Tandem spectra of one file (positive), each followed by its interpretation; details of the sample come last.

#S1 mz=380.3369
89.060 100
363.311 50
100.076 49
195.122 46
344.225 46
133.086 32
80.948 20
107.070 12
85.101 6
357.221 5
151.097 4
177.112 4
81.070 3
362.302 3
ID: Composition C20H46NO5+; not identified further. Likely class: Organooxygen compounds. Observed at 5.8 min.
Annotated peaks: m/z 85.101 C6H13+ | m/z 107.070 C4H11O3+ | m/z 151.097 C6H15O4+ | m/z 195.122 C8H19O5+ | m/z 363.311 C20H43O5+

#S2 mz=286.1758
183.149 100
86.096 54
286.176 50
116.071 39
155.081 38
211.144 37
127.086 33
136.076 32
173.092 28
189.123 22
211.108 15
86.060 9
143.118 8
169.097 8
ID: C13H24N3O4+ fits the precursor and fragments; [M+H]+ of C13H23N3O4. Structure not assigned. Observed at 1.2 min.
Annotated peaks: m/z 86.060 C4H8NO+ | m/z 86.096 C5H12N+ | m/z 116.071 C5H10NO2+ | m/z 127.086 C6H11N2O+ | m/z 136.076 C8H10NO+ | m/z 143.118 C7H15N2O+ | m/z 155.081 C7H11N2O2+ | m/z 169.097 C8H13N2O2+ | m/z 173.092 C7H13N2O3+ | m/z 183.149 C10H19N2O+ | m/z 189.123 C8H17N2O3+ | m/z 211.108 C10H15N2O3+ | m/z 211.144 C11H19N2O2+ | m/z 286.176 C13H24N3O4+ (precursor)

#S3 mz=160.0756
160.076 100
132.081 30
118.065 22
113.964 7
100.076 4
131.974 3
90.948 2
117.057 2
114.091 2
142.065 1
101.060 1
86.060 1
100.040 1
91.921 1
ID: Composition C10H10NO+; not identified further. Observed at 2.6 min.
Annotated peaks: m/z 118.065 C8H8N+ | m/z 132.081 C9H10N+ | m/z 160.076 C10H10NO+ (precursor)

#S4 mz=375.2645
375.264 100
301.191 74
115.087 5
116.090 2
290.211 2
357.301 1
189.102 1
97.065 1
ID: Composition C22H35N2O3+; not identified further. Observed at 4.1 min.
Annotated peaks: m/z 115.087 C5H11N2O+ | m/z 301.191 C18H25N2O2+ | m/z 375.264 C22H35N2O3+ (precursor)

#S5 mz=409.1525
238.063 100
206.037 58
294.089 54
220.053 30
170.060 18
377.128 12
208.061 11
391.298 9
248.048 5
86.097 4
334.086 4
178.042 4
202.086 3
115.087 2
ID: [M+H]+ of amlodipine (C20H25ClN2O5); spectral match. CCOC(=O)C1=C(COCCN)NC(C)=C(C(=O)OC)C1c1ccccc1Cl. Compound class: Organoheterocyclic compounds > Pyridines and derivatives. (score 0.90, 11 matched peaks). Observed at 3.4 min.
Annotated peaks: m/z 170.060 C11H8NO+ | m/z 178.042 C10H9ClN+ | m/z 202.086 C12H12NO2+ | m/z 206.037 C11H9ClNO+ | m/z 208.061 C10H10NO4+ | m/z 220.053 C12H11ClNO+ | m/z 238.063 C12H13ClNO2+ | m/z 248.048 C13H11ClNO2+ | m/z 294.089 C15H17ClNO3+ | m/z 334.086 C17H17ClNO4+ (piece *C1=C(C(=O)OCC)C(c2ccccc2Cl)C(C(=O)OC)=C(C)N1) | m/z 377.128 C19H22ClN2O4+

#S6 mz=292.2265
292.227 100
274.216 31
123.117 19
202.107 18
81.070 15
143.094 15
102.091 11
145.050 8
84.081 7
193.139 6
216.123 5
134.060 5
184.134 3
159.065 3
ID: Composition C18H30NO2+; not identified further. Observed at 3.3 min.
Annotated peaks: m/z 81.070 C6H9+ | m/z 84.081 C5H10N+ | m/z 102.091 C5H12NO+ | m/z 123.117 C9H15+ | m/z 134.060 C8H8NO+ | m/z 184.134 C10H18NO2+ | m/z 274.216 C18H28NO+ | m/z 292.227 C18H30NO2+ (precursor)

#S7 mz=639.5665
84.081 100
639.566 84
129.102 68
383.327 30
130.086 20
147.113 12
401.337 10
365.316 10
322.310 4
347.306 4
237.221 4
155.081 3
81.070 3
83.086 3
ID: Likely formula C38H74N2O5 ([M+H]+, ion C38H75N2O5+). Observed at 6.8 min.
Annotated peaks: m/z 84.081 C5H10N+ | m/z 129.102 C6H13N2O+ | m/z 130.086 C6H12NO2+ | m/z 147.113 C6H15N2O2+ | m/z 322.310 C21H40NO+ | m/z 347.306 C22H39N2O+ | m/z 365.316 C22H41N2O2+ | m/z 383.327 C22H43N2O3+ | m/z 401.337 C22H45N2O4+ | m/z 639.566 C38H75N2O5+ (precursor)
Possible structures for C38H74N2O5 [M+H]+ (probability): 0.06 CCCCCCCCCCCCCCCC(=O)OC(CCCCCCCCCCCCC)CC(=O)NC(CCCCN)C(=O)O (in silico) | 0.04 NCCCCC(NC(=O)CCCCCCCCCCCCCCCCCCCCCCCCCCCCCCC(=O)O)C(=O)O (in silico) | 0.90 something else

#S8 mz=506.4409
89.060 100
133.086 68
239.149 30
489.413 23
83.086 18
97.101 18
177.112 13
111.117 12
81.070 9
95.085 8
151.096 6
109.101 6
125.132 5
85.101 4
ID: Likely formula C28H56O6 ([M+NH4]+, ion C28H60NO6+). Likely class: Organooxygen compounds. Observed at 7.1 min.
Annotated peaks: m/z 81.070 C6H9+ | m/z 83.086 C6H11+ | m/z 95.085 C7H11+ | m/z 97.101 C7H13+ | m/z 109.101 C8H13+ | m/z 111.117 C8H15+ | m/z 125.132 C9H17+ | m/z 151.096 C6H15O4+ | m/z 239.149 C10H23O6+ | m/z 489.413 C28H57O6+
Possible structures for C28H56O6 [M+NH4]+ (probability): 0.49 CCCCCCCCC=CCCCCCCCCOCCOCCOCCOCCOCCO | 0.51 something else

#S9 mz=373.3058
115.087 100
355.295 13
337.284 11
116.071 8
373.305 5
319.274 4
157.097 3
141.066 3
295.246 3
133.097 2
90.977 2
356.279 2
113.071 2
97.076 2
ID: Likely formula C20H40N2O4 ([M+H]+, ion C20H41N2O4+). Likely class: Carboxylic acids and derivatives. Observed at 4.1 min.
Annotated peaks: m/z 115.087 C5H11N2O+ | m/z 116.071 C5H10NO2+ | m/z 337.284 C20H37N2O2+ | m/z 355.295 C20H39N2O3+ | m/z 373.305 C20H41N2O4+ (precursor)

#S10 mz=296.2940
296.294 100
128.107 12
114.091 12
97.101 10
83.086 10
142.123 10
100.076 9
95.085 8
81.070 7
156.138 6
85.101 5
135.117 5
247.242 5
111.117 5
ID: Likely formula C19H37NO ([M+H]+, ion C19H38NO+). Observed at 6.5 min.
Annotated peaks: m/z 81.070 C6H9+ | m/z 83.086 C6H11+ | m/z 85.101 C6H13+ | m/z 95.085 C7H11+ | m/z 97.101 C7H13+ | m/z 100.076 C5H10NO+ | m/z 111.117 C8H15+ | m/z 114.091 C6H12NO+ | m/z 128.107 C7H14NO+ | m/z 135.117 C10H15+ | m/z 142.123 C8H16NO+ | m/z 156.138 C9H18NO+ | m/z 247.242 C18H31+ | m/z 296.294 C19H38NO+ (precursor)

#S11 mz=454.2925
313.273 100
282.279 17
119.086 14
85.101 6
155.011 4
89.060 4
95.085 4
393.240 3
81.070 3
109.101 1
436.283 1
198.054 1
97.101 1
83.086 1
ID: Lipid: LPE 16:0 (C21H44NO7P, [M+H]+). Branching and the place of the chain on the backbone are not determined. Observed at 5.0 min.
Annotated peaks: m/z 85.101 C6H13+ | m/z 119.086 C9H11+ | m/z 155.011 C3H8O5P+ | m/z 282.279 C18H36NO+ | m/z 313.273 C19H37O3+

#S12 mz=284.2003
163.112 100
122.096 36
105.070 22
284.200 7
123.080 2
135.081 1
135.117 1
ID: Likely formula C19H25NO ([M+H]+, ion C19H26NO+). Observed at 3.5 min.
Annotated peaks: m/z 105.070 C8H9+ | m/z 122.096 C8H12N+ | m/z 163.112 C11H15O+ | m/z 284.200 C19H26NO+ (precursor)

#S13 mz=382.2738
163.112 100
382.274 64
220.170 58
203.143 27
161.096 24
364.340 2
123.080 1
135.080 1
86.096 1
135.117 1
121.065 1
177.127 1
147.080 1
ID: Composition C25H36NO2+; not identified further. Observed at 3.9 min.
Annotated peaks: m/z 161.096 C11H13O+ | m/z 163.112 C11H15O+ | m/z 203.143 C14H19O+ | m/z 220.170 C14H22NO+ | m/z 382.274 C25H36NO2+ (precursor)

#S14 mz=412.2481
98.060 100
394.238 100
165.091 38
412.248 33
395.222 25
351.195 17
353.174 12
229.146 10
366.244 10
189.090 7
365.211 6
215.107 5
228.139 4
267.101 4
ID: Composition C25H34NO4+; not identified further. Observed at 3.7 min.
Annotated peaks: m/z 98.060 C5H8NO+ | m/z 165.091 C10H13O2+ | m/z 189.090 C12H13O2+ | m/z 215.107 C14H15O2+ | m/z 228.139 C15H18NO+ | m/z 229.146 C15H19NO+• | m/z 267.101 C17H15O3+ | m/z 351.195 C23H27O3+ | m/z 353.174 C22H25O4+ | m/z 365.211 C24H29O3+ | m/z 366.244 C24H32NO2+ | m/z 394.238 C25H32NO3+ | m/z 395.222 C25H31O4+ | m/z 412.248 C25H34NO4+ (precursor)

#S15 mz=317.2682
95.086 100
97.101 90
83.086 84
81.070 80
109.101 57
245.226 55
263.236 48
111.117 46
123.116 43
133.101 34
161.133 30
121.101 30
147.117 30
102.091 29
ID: Likely formula C18H36O4 ([M+H]+, ion C18H37O4+). Likely class: Fatty Acyls. Observed at 4.8 min.
Annotated peaks: m/z 81.070 C6H9+ | m/z 83.086 C6H11+ | m/z 95.086 C7H11+ | m/z 97.101 C7H13+ | m/z 109.101 C8H13+ | m/z 111.117 C8H15+ | m/z 121.101 C9H13+ | m/z 123.116 C9H15+ | m/z 133.101 C10H13+ | m/z 147.117 C11H15+ | m/z 161.133 C12H17+ | m/z 245.226 C18H29+ | m/z 263.236 C18H31O+

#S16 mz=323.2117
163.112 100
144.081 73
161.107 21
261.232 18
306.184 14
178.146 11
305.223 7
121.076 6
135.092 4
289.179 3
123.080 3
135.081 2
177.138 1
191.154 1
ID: Likely formula C21H26N2O ([M+H]+, ion C21H27N2O+). Likely class: Indoles and derivatives. Observed at 3.6 min.
Annotated peaks: m/z 121.076 C7H9N2+ | m/z 144.081 C10H10N+ | m/z 161.107 C10H13N2+ | m/z 163.112 C11H15O+ | m/z 178.146 C11H18N2+• | m/z 306.184 C21H24NO+

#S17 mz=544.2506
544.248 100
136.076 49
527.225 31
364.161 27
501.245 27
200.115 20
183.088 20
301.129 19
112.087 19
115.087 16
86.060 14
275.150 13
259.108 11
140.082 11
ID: Likely formula C25H33N7O7 ([M+H]+, ion C25H34N7O7+). Likely class: Polypeptides. Observed at 1.7 min.
Annotated peaks: m/z 86.060 C4H8NO+ | m/z 112.087 C5H10N3+ | m/z 115.087 C5H11N2O+ | m/z 136.076 C8H10NO+ | m/z 140.082 C6H10N3O+ | m/z 183.088 C7H11N4O2+ | m/z 200.115 C7H14N5O2+ | m/z 259.108 C14H15N2O3+ | m/z 364.161 C16H22N5O5+ | m/z 501.245 C24H33N6O6+ | m/z 527.225 C25H31N6O7+ | m/z 544.248 C25H34N7O7+ (precursor)
Possible structures for C25H33N7O7 [M+H]+ (probability): 0.15 N=C(N)NCCCC(NC(N)=O)C(=O)NC(Cc1ccc(O)cc1)C(=O)NC(Cc1ccc(O)cc1)C(=O)O (in silico) | 0.85 something else

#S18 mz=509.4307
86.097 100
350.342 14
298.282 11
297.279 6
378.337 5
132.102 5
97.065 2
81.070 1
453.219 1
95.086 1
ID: Likely formula C30H56N2O4 ([M+H]+, ion C30H57N2O4+). Likely class: Carboxylic acids and derivatives. Observed at 6.8 min.
Annotated peaks: m/z 86.097 C5H12N+ | m/z 132.102 C6H14NO2+ | m/z 297.279 C19H37O2+ | m/z 350.342 C23H44NO+ | m/z 378.337 C24H44NO2+

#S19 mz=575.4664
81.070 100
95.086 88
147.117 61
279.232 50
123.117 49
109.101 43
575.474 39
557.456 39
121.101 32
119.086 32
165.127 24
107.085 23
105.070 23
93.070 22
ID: Best ion formula, uncertain: C36H63O5+. Observed at 6.7 min.
Annotated peaks: m/z 81.070 C6H9+ | m/z 93.070 C7H9+ | m/z 95.086 C7H11+ | m/z 105.070 C8H9+ | m/z 107.085 C8H11+ | m/z 109.101 C8H13+ | m/z 119.086 C9H11+ | m/z 121.101 C9H13+ | m/z 123.117 C9H15+ | m/z 147.117 C11H15+ | m/z 165.127 C11H17O+ | m/z 279.232 C18H31O2+ | m/z 557.456 C36H61O4+

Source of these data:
Species: Homo sapiens
Instrument: Q Exactive
Material: tooth powder
Method: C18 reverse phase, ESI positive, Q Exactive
Extract: methanol-water (1:1)
Clinical group: no disease reported
Data set: phase2 1000 teeth
Repository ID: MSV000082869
